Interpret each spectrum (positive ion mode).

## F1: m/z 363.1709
(129.1026,100) = C6H13N2O+, (150.0583,39) = C5H12NO2S+, (113.0712,26) = C5H9N2O+, (159.0772,23), (207.0802,15) = C7H15N2O3S+, (161.0740,14) = C6H13N2OS+, (133.0316,14) = C5H9O2S+, (157.0991,12), (104.0525,11) = C4H10NS+, (84.0798,10) = C5H10N+
Annotation?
Ion C14H27N4O5S+, likely [M+H]+ of C14H26N4O5S; structure open. tR 3.3 min.
Ranked candidates for C14H26N4O5S [M+H]+: 17% CSCCC(NC(=O)CNC(=O)C(NC(=O)CN)C(C)C)C(=O)O (in silico) | 83% other

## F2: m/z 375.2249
(173.1288,100) = C8H17N2O2+, (86.0958,26) = C5H12N+, (201.1235,13) = C9H17N2O3+, (174.1319,10), (175.1098,9), (128.1062,8) = C7H14NO+, (136.0760,5) = C8H10NO+, (129.1038,3), (130.0495,2), (185.1650,2)
Which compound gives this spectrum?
Ion C16H31N4O6+, likely [M+H]+ of C16H30N4O6; structure open. tR 3.3 min.

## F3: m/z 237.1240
(120.0803,100) = C8H10N+, (103.0542,35) = C8H7+, (86.0952,13) = C5H12N+, (110.0700,10), (147.1141,9), (84.0811,8) = C5H10N+, (121.0854,6), (130.0856,5) = C6H12NO2+
Best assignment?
Ion C12H17N2O3+, likely [M+H]+ of C12H16N2O3; structure open. Class: Carboxylic acids and derivatives. tR 3.4 min.

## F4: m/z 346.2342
(86.0953,100) = C5H12N+, (199.1806,38) = C11H23N2O+, (129.1030,18) = C6H13N2O+, (120.0805,14) = C8H10N+, (84.0802,12) = C5H10N+, (233.1472,11), (215.1405,10) = C13H17N3+•, (110.0704,9) = C5H8N3+, (116.0705,8) = C5H10NO2+, (130.0855,6) = C6H12NO2+
Which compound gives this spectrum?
Ion C16H32N3O5+, likely [M+H]+ of C16H31N3O5; structure open. Class: Polypeptides. tR 3.4 min.

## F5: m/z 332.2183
(173.1289,100) = C8H17N2O2+, (86.0955,35) = C5H12N+, (120.0818,28), (110.0714,19) = C5H8N3+, (129.1032,17), (128.1062,14) = C7H14NO+, (136.0751,14) = C8H10NO+, (201.1253,14) = C12H15N3+•, (187.1447,13) = C9H19N2O2+, (84.0799,13) = C5H10N+
Annotation?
Ion C15H30N3O5+, likely [M+H]+ of C15H29N3O5; structure open. Class: Carboxylic acids and derivatives. tR 3.6 min.
Ranked candidates for C15H29N3O5 [M+H]+: 8% Ser-Leu-Leu, CC(C)CC(NC(=O)C(CC(C)C)NC(=O)C(N)CO)C(=O)O | 5% Ser-Leu-Ile, CCC(C)C(NC(=O)C(CC(C)C)NC(=O)C(N)CO)C(=O)O | 5% Ser-Ile-Ile, CCC(C)C(NC(=O)C(NC(=O)C(N)CO)C(C)CC)C(=O)O | 4% Ser-Ile-Leu, CCC(C)C(NC(=O)C(N)CO)C(=O)NC(CC(C)C)C(=O)O | 78% other

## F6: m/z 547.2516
(110.0710,100) = C5H8N3+, (303.1457,39) = C15H19N4O3+, (547.2514,26) = C25H35N6O8+ (precursor), (239.1145,13), (382.1724,13) = C16H24N5O6+, (211.1192,12) = C9H15N4O2+, (354.1783,11), (156.0766,8) = C6H10N3O2+, (304.1497,8), (167.0923,8) = C7H11N4O+
What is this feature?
Ion C25H35N6O8+, likely [M+H]+ of C25H34N6O8; structure open. Class: Polypeptides. tR 3.7 min.

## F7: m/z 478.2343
(173.1290,100) = C8H17N2O2+, (86.0958,33) = C5H12N+, (260.1067,27), (201.1230,24) = C9H17N2O3+, (136.0760,21) = C8H10NO+, (150.0579,20) = C5H12NO2S+, (213.0879,19) = C9H13N2O4+, (261.0928,18) = C15H17O2S+, (120.0802,17) = C8H10N+, (167.0837,15) = C5H15N2O2S+
Identity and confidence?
Ion C19H36N5O7S+, likely [M+H]+ of C19H35N5O7S; structure open. tR 3.7 min.
Ranked candidates for C19H35N5O7S [M+H]+: 8% CSCCC(NC(=O)C(CCC(N)=O)NC(=O)C(CC(C)C)NC(=O)C(N)CO)C(=O)O (in silico) | 6% CCC(C)C(NC(=O)C(N)CO)C(=O)NC(CCC(N)=O)C(=O)NC(CCSC)C(=O)O (in silico) | 86% other

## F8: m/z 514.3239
(187.1086,100) = C8H15N2O3+, (199.1812,40) = C11H23N2O+, (227.1759,26) = C12H23N2O2+, (86.0962,22) = C5H12N+, (288.1556,19) = C12H22N3O5+, (171.1143,8), (215.1384,8) = C10H19N2O3+, (328.2223,7) = C16H30N3O4+, (199.1080,7) = C9H15N2O3+, (188.1105,7)
Annotation?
Ion C24H44N5O7+, likely [M+H]+ of C24H43N5O7; structure open. Class: Polypeptides. tR 3.7 min.

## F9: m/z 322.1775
(120.0810,100) = C8H10N+, (129.1029,51) = C6H13N2O+, (166.0875,19), (86.0951,19), (130.0868,12) = C6H12NO2+, (147.1142,11), (110.0709,9) = C5H8N3+, (143.1176,8) = C7H15N2O+, (157.0972,7) = C7H13N2O2+, (177.1009,7) = C10H13N2O+
Best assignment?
Ion C16H24N3O4+, likely [M+H]+ of C16H23N3O4; structure open. tR 3.8 min.

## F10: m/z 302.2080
(86.0960,100) = C5H12N+, (143.1184,97) = C7H15N2O+, (132.1018,25) = C6H14NO2+, (189.1238,12) = C8H17N2O3+, (120.0818,8), (129.1001,6), (144.1214,5), (130.0862,5) = C6H12NO2+, (87.1002,5), (110.0715,4) = C5H8N3+
What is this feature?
Ion C14H28N3O4+, likely [M+H]+ of C14H27N3O4; structure open. tR 3.9 min.
Ranked candidates for C14H27N3O4 [M+H]+: 17% Gly-Ile-Ile, CCC(C)C(NC(=O)C(NC(=O)CN)C(C)CC)C(=O)O | 5% Gly-Leu-Ile, CCC(C)C(NC(=O)C(CC(C)C)NC(=O)CN)C(=O)O | 4% Gly-Ile-Leu, CCC(C)C(NC(=O)CN)C(=O)NC(CC(C)C)C(=O)O | 74% other

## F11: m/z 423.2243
(120.0805,100) = C8H10N+, (86.0961,46) = C5H12N+, (143.1179,39) = C7H15N2O+, (129.1024,22) = C6H13N2O+, (136.0748,17) = C8H10NO+, (184.0735,17), (177.1033,17), (205.0965,12) = C11H13N2O2+, (171.1135,9) = C8H15N2O2+, (159.0879,8) = C5H11N4O2+
What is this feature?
Ion C20H31N4O6+, likely [M+H]+ of C20H30N4O6; structure open. Class: Polypeptides. tR 3.9 min.
Ranked candidates for C20H30N4O6 [M+H]+: 8% CC(C)CC(NC(=O)CNC(=O)C(N)Cc1ccccc1)C(=O)NC(CO)C(=O)O (in silico) | 3% CCC(C)C(NC(=O)CNC(=O)C(N)Cc1ccccc1)C(=O)NC(CO)C(=O)O (in silico) | 89% other

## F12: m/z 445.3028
(86.0959,100) = C5H12N+, (199.1802,88) = C11H23N2O+, (219.1343,53) = C9H19N2O4+, (187.1464,46), (173.1290,41) = C8H17N2O2+, (129.1025,41) = C6H13N2O+, (227.1769,28), (215.1404,28) = C13H17N3+•, (201.1253,27) = C12H15N3+•, (120.0804,24) = C8H10N+
What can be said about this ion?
Ion C21H41N4O6+, likely [M+H]+ of C21H40N4O6; structure open. tR 4.0 min.

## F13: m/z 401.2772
(86.0957,100) = C5H12N+, (185.1651,76) = C10H21N2O+, (143.1178,41) = C7H15N2O+, (189.1246,19) = C11H15N3+•, (132.1018,16) = C6H14NO2+, (213.1619,15), (171.1133,13) = C8H15N2O2+, (116.0702,13) = C5H10NO2+, (120.0804,11) = C8H10N+, (186.1673,8)
What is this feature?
Ion C19H37N4O5+, likely [M+H]+ of C19H36N4O5; structure open. Class: Polypeptides. tR 4.1 min.

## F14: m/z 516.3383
(157.1340,100) = C8H17N2O+, (185.1287,78) = C9H17N2O2+, (86.0957,75) = C5H12N+, (215.1398,66) = C10H19N2O3+, (219.1355,61) = C12H17N3O+•, (186.1244,37), (187.1437,26) = C9H19N2O2+, (129.1010,24), (120.0809,22) = C8H10N+, (159.0928,18)
Identity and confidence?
Ion C24H46N5O7+, likely [M+H]+ of C24H45N5O7; structure open. Class: Carboxylic acids and derivatives. tR 4.1 min.
Ranked candidates for C24H45N5O7 [M+H]+: 8% CC(C)CC(NC(=O)C(C)N)C(=O)NC(CC(C)C)C(=O)NC(C(=O)NC(C(=O)O)C(C)C)C(C)O (in silico) | 5% CCC(C)C(NC(=O)C(C)N)C(=O)NC(CC(C)C)C(=O)NC(C(=O)NC(C(=O)O)C(C)C)C(C)O (in silico) | 87% other

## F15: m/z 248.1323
(159.0829,100) = C8H15OS+ (loss of C3H7NO2), (109.0997,19), (89.0054,13) = C3H5OS+, (127.1114,12) = C8H15O+, (160.0882,7), (122.0258,5) = C3H8NO2S+, (110.0719,5), (161.0820,5), (120.0823,5), (129.1033,4)
Best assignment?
Composition C11H22NO3S+; not identified further. Class: Carboxylic acids and derivatives. tR 4.2 min.

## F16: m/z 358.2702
(86.0959,100) = C5H12N+, (199.1802,34) = C11H23N2O+, (129.1031,19), (171.1122,12) = C8H15N2O2+, (245.1839,11) = C12H25N2O3+, (143.1207,11), (84.0441,11) = C4H6NO+, (84.0795,10), (120.0792,9), (200.1838,8)
What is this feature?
Ion C18H36N3O4+, likely [M+H]+ of C18H35N3O4; structure open. tR 4.2 min.
Ranked candidates for C18H35N3O4 [M+H]+: 10% Leu-leu-leu, CC(C)CC(N)C(=O)NC(CC(C)C)C(=O)NC(CC(C)C)C(=O)O | 90% other

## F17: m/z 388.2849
(388.2852,100) = C24H38NO3+ (precursor), (86.0969,10) = C5H12N+, (112.1118,10) = C7H14N+, (120.0797,10) = C8H10N+, (326.2845,7) = C23H36N+ (loss of CH2O3), (184.0749,7) = C12H10NO+, (129.1027,5), (370.2739,5) = C24H36NO2+ (loss of H2O), (192.1770,4), (132.0856,3)
What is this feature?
Best formula C24H37NO3 as [M+H]+; not identified further. tR 4.4 min.

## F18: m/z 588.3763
(263.1398,100) = C14H19N2O3+, (185.1650,30) = C10H21N2O+, (213.1604,25) = C11H21N2O2+, (184.0737,25), (264.1440,19), (86.0957,12) = C5H12N+, (376.2208,10), (217.1376,7), (104.1079,5) = C5H14NO+, (211.1450,5) = C11H19N2O2+
Best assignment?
Ion C31H50N5O6+, likely [M+H]+ of C31H49N5O6; structure open. Class: Polypeptides. tR 4.6 min.
Ranked candidates for C31H49N5O6 [M+H]+: 11% CCC(C)C(NC(=O)C(N)C(C)C)C(=O)NC(C(=O)N1CCCC1C(=O)NC(Cc1ccccc1)C(=O)O)C(C)CC (in silico) | 89% other

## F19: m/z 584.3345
(184.0740,100) = C5H15NO4P+, (104.1066,25) = C5H14NO+, (566.3250,17) = C30H49NO7P+ (loss of H2O), (567.3267,7), (124.9987,5) = C2H6O4P+, (523.2421,5), (185.0770,4), (86.0960,4) = C5H12N+, (548.3166,3), (568.3306,2)
What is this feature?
Ion C30H51NO8P+, likely [M+H]+ of C30H50NO8P; structure open. Class: Glycerophospholipids. tR 5.6 min.

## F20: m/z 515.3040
(399.3268,100) = C24H47O2S+, (417.3356,81) = C27H45O3+ (loss of H2O4S), (381.3159,41) = C24H45OS+, (400.3291,29), (418.3422,18) = C27H46O3+•, (382.3187,17), (159.1163,15) = C12H15+, (255.2123,14) = C16H31S+, (241.1943,11) = C18H25+, (227.1786,10) = C17H23+
Annotation?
Composition C27H47O7S+; not identified further. Class: Steroids and steroid derivatives. tR 5.7 min.

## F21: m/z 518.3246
(401.3423,100), (184.0738,84) = C5H15NO4P+, (402.3470,29), (215.1802,12) = C16H23+, (201.1643,9) = C15H21+, (203.1806,9), (189.1640,7) = C14H21+, (243.2121,7), (135.1167,7) = C10H15+, (185.0763,6)
Best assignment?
[M+H]+ of LPC 18:3, C26H48NO7P (rule-based lipid annotation). The chain is known only by its carbons and double bonds. tR 6.0 min.

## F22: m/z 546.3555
(184.0739,100) = C5H15NO4P+, (104.1065,22) = C5H14NO+, (546.3542,13) = C28H53NO7P+ (precursor), (185.0774,7), (124.9999,5) = C2H6O4P+, (544.3384,5), (86.0956,4) = C5H12N+, (258.1119,3), (528.3452,2), (361.2744,2)
Annotation?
lysophosphatidylcholine; LPC 20:3; C28H52NO7P; [M+H]+. Double-bond position and branching are not determined. tR 6.5 min.

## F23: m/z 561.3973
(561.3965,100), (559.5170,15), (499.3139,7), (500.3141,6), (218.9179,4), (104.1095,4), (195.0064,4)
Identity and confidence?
Unknown. tR 7.4 min.

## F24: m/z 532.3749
(473.3018,100) = C23H47NaO6P+ (loss of C3H9N), (104.1071,33) = C5H14NO+, (474.3064,26), (532.3741,17) = C26H56NNaO6P+ (precursor), (184.0755,13), (258.1130,13), (200.9518,8), (146.9823,7) = C2H5NaO4P+, (198.9747,6), (86.0954,6) = C5H12N+
Annotation?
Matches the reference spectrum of LPC O-18:0: C26H56NO6P, ion [M+Na]+. Compound class: ether lysophosphatidylcholine. tR 7.4 min.

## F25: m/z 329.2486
(329.2496,100) = C22H33O2+ (precursor), (133.1014,91) = C10H13+, (131.0852,91) = C10H11+, (145.1010,80) = C11H13+, (119.0855,76) = C9H11+, (105.0698,74) = C8H9+, (161.1325,72) = C12H17+, (93.0690,71) = C7H9+, (91.0539,67) = C7H7+, (159.1169,65) = C12H15+
Annotation?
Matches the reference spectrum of FA 22:6: C22H32O2, ion [M+H]+. Class: fatty acid. tR 7.9 min.

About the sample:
Organism: Kyphosus hawaiiensis
Mass spectrometer: maXis
Preparation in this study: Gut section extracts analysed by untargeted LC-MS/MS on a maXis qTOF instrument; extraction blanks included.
Setting: farmed
Material: pyloric caeca
Treatment: Sargassum diet
Project: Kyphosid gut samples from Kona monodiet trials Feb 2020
